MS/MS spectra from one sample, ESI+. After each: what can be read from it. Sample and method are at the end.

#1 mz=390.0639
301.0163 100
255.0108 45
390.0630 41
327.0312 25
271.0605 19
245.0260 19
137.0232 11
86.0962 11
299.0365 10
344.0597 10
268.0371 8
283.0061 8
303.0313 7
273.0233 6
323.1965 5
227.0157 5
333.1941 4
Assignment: The ion is C18H16NO7S+. Retention 227 s.
Assigned peaks: 390.0630 C18H16NO7S+ (precursor); 327.0312 C17H11O5S+ loss of CH5NO2; 303.0313 C15H11O5S+ loss of C3H5NO2; 301.0163 C15H9O5S+ loss of C3H7NO2; 299.0365 C16H11O4S+ loss of C2H5NO3; 271.0605 C15H11O5+; 245.0260 C13H9O3S+; 227.0157 C13H7O2S+; 137.0232 C7H5O3+

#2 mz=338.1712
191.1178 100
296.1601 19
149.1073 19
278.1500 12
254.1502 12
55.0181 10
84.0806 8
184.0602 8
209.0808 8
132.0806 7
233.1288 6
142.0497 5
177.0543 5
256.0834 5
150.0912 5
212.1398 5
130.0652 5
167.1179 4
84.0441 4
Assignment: The ion is C16H24N3O5+. Likely class: Carboxylic acids and derivatives. Retention 236 s.
Assigned peaks: 296.1601 C14H22N3O4+ loss of C2H2O; 278.1500 C14H20N3O3+ loss of C2H4O2; 254.1502 C12H20N3O3+ loss of C4H4O2; 233.1288 C13H17N2O2+; 212.1398 C10H18N3O2+; 209.0808 C11H13O4+; 191.1178 C11H15N2O+; 184.0602 C8H10NO4+; 177.0543 C10H9O3+; 167.1179 C9H15N2O+; 150.0912 C9H12NO+; 149.1073 C9H13N2+; 142.0497 C6H8NO3+; 132.0806 C9H10N+; 130.0652 C9H8N+; 84.0806 C5H10N+; 84.0441 C4H6NO+; 55.0181 C3H3O+

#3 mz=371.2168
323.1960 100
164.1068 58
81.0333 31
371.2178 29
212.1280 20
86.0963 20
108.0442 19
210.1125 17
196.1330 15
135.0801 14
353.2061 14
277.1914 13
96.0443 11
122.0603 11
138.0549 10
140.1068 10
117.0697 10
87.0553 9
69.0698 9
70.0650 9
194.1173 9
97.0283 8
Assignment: Tentative composition C18H31N2O6+. Retention 220 s.
Assigned peaks: 371.2178 C18H31N2O6+ (precursor); 353.2061 C18H29N2O5+ loss of H2O; 323.1960 C17H27N2O4+ loss of CH4O2; 277.1914 C16H25N2O2+ loss of C2H6O4; 212.1280 C11H18NO3+; 210.1125 C11H16NO3+; 196.1330 C11H18NO2+; 194.1173 C11H16NO2+; 164.1068 C10H14NO+; 140.1068 C8H14NO+; 138.0549 C7H8NO2+; 135.0801 C9H11O+; 122.0603 C7H8NO+; 117.0697 C9H9+; 108.0442 C6H6NO+; 97.0283 C5H5O2+; 96.0443 C5H6NO+; 87.0553 C3H7N2O+; 86.0963 C5H12N+; 81.0333 C5H5O+; 70.0650 C4H8N+; 69.0698 C5H9+

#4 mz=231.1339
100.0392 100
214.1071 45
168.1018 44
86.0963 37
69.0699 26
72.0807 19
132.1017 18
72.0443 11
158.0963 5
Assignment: The ion is C10H19N2O4+. Likely class: Carboxylic acids and derivatives. Retention 224 s.
Assigned peaks: 214.1071 C10H16NO4+ loss of NH3; 168.1018 C9H14NO2+ loss of CH5NO2; 132.1017 C6H14NO2+ loss of C4H5NO2; 100.0392 C4H6NO2+; 86.0963 C5H12N+; 72.0807 C4H10N+; 72.0443 C3H6NO+; 69.0699 C5H9+

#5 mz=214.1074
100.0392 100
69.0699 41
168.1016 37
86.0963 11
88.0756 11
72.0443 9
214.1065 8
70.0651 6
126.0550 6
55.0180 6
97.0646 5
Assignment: The ion is C10H16NO4+. Likely class: Carboxylic acids and derivatives. Co-elutes with scan 4, which gives this ion as a fragment: possibly formed in the source. Retention 224 s.
Assigned peaks: 214.1065 C10H16NO4+ (precursor); 168.1016 C9H14NO2+ loss of CH2O2; 126.0550 C6H8NO2+ loss of C4H8O2; 100.0392 C4H6NO2+; 97.0646 C6H9O+; 88.0756 C4H10NO+; 86.0963 C5H12N+; 72.0443 C3H6NO+; 70.0651 C4H8N+; 69.0699 C5H9+; 55.0180 C3H3O+

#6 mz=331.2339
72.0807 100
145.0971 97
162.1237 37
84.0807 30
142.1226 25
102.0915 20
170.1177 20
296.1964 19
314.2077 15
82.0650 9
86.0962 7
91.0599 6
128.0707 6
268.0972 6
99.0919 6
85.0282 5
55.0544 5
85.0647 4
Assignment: Tentative composition C15H31N4O4+. Retention 232 s.
Assigned peaks: 314.2077 C15H28N3O4+ loss of NH3; 296.1964 C15H26N3O3+ loss of H2O + NH3; 170.1177 C9H16NO2+; 162.1237 C6H16N3O2+; 145.0971 C6H13N2O2+; 142.1226 C8H16NO+; 128.0707 C6H10NO2+; 102.0915 C5H12NO+; 99.0919 C5H11N2+; 86.0962 C5H12N+; 85.0647 C5H9O+; 85.0282 C4H5O2+; 84.0807 C5H10N+; 82.0650 C5H8N+; 72.0807 C4H10N+; 55.0544 C4H7+

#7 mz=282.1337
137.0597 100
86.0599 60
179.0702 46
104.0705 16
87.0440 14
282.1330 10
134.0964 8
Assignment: The ion is C14H20NO5+. Retention 229 s.
Assigned peaks: 282.1330 C14H20NO5+ (precursor); 179.0702 C10H11O3+; 137.0597 C8H9O2+; 134.0964 C9H12N+; 104.0705 C4H10NO2+; 87.0440 C4H7O2+; 86.0599 C4H8NO+

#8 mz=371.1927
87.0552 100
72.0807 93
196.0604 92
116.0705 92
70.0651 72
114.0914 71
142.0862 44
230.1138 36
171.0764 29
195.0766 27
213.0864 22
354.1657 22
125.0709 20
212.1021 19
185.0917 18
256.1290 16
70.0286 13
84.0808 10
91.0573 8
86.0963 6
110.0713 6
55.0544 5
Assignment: C16H27N4O6+; most likely C16H26N4O6 as [M+H]+. No structure assigned. Retention 213 s.
Assigned peaks: 354.1657 C16H24N3O6+ loss of NH3; 256.1290 C11H18N3O4+; 230.1138 C9H16N3O4+; 213.0864 C9H13N2O4+; 212.1021 C9H14N3O3+; 196.0604 C9H10NO4+; 195.0766 C9H11N2O3+; 185.0917 C8H13N2O3+; 171.0764 C7H11N2O3+; 142.0862 C7H12NO2+; 125.0709 C6H9N2O+; 116.0705 C5H10NO2+; 114.0914 C6H12NO+; 110.0713 C5H8N3+; 87.0552 C3H7N2O+; 86.0963 C5H12N+; 84.0808 C5H10N+; 72.0807 C4H10N+; 70.0651 C4H8N+; 70.0286 C3H4NO+; 55.0544 C4H7+
Structure candidates for C16H26N4O6 [M+H]+, most likely first: CC(=O)NC(C(=O)NC(CC(N)=O)C(=O)N1CCCC1C(=O)O)C(C)C (in silico): 0.10; none of these: 0.90

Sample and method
Organism or sample type: Mus musculus
Acquired on: Q Exactive
Study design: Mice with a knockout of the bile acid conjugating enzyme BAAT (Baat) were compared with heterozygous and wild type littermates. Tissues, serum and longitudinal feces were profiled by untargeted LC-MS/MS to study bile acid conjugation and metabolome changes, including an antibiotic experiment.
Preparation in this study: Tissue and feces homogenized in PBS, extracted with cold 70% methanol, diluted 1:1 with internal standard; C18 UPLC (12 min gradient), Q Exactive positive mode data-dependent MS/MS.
Sample: genotype: Baat knockout; extract: 70% methanol; material: feces
Title: BAAT knockout mouse metabolome
Keywords: Mouse, bile acid, BAAT
